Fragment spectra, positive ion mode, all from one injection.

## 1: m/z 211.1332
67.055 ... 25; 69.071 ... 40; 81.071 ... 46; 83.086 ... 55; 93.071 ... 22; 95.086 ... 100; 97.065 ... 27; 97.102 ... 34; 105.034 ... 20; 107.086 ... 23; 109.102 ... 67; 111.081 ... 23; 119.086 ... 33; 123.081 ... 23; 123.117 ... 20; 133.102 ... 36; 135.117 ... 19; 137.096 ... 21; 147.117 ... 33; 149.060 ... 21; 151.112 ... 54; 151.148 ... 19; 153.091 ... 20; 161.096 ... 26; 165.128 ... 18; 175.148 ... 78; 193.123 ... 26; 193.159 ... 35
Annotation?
Composition C12H19O3+; not identified further. Observed at 17.8 min.

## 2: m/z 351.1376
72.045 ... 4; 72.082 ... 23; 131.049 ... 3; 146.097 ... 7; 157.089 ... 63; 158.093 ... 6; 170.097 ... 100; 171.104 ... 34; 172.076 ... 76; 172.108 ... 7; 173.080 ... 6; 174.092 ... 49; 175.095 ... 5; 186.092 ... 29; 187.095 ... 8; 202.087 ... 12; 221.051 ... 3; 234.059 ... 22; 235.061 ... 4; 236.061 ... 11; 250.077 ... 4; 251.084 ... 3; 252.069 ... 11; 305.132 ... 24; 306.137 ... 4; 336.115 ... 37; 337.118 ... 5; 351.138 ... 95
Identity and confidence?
Composition C17H23N2O4S+; not identified further. Observed at 17.9 min.

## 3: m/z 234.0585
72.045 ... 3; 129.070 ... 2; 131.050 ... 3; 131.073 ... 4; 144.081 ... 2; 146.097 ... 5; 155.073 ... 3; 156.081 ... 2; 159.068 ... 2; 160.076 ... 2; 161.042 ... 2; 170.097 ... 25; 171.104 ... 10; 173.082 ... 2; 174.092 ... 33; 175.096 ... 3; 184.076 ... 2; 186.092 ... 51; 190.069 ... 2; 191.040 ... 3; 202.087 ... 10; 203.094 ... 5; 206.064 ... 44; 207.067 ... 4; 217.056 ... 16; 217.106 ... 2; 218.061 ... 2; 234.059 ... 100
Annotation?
Best ion formula, uncertain: C12H12NO2S+. Observed at 18.2 min.

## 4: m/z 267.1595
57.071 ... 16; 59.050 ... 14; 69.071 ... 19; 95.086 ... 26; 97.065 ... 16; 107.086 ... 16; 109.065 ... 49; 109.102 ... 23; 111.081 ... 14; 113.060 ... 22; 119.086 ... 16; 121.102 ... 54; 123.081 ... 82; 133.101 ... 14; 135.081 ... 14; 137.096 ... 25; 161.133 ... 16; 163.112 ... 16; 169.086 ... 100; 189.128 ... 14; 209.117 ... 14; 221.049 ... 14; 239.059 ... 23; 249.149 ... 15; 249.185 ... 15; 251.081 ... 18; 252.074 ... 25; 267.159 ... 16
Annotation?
Ion C15H23O4+, likely [M+H]+ of C15H22O4; structure open. Observed at 18.3 min.
Possible structures for C15H22O4 [M+H]+ (probability): Xanthoxic acid, CC(C=CC12OC1(C)CC(O)CC2(C)C)=CC(=O)O: 4% | CC(C=CC1(O)C(C)=CC(O)CC1(C)C)=CC(=O)O: 4% | CC(=CCC1(C)CC(=O)CC(C)(C)C1=O)CC(=O)O: 3% | none of these: 89%

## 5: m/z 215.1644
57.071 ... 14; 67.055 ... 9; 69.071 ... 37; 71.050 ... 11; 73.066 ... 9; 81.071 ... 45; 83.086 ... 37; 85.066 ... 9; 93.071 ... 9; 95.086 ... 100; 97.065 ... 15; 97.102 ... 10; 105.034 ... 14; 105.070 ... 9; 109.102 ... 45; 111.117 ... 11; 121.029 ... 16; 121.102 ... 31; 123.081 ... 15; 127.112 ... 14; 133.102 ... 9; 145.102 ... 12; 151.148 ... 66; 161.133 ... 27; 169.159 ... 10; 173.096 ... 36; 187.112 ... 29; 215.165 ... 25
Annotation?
Ion C12H23O3+, likely [M+H]+ of C12H22O3; structure open. Observed at 18.3 min.

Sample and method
Source given for the study: environmental samples
Method: amino acid targeted analysis
Material: fracking fluid
Dataset: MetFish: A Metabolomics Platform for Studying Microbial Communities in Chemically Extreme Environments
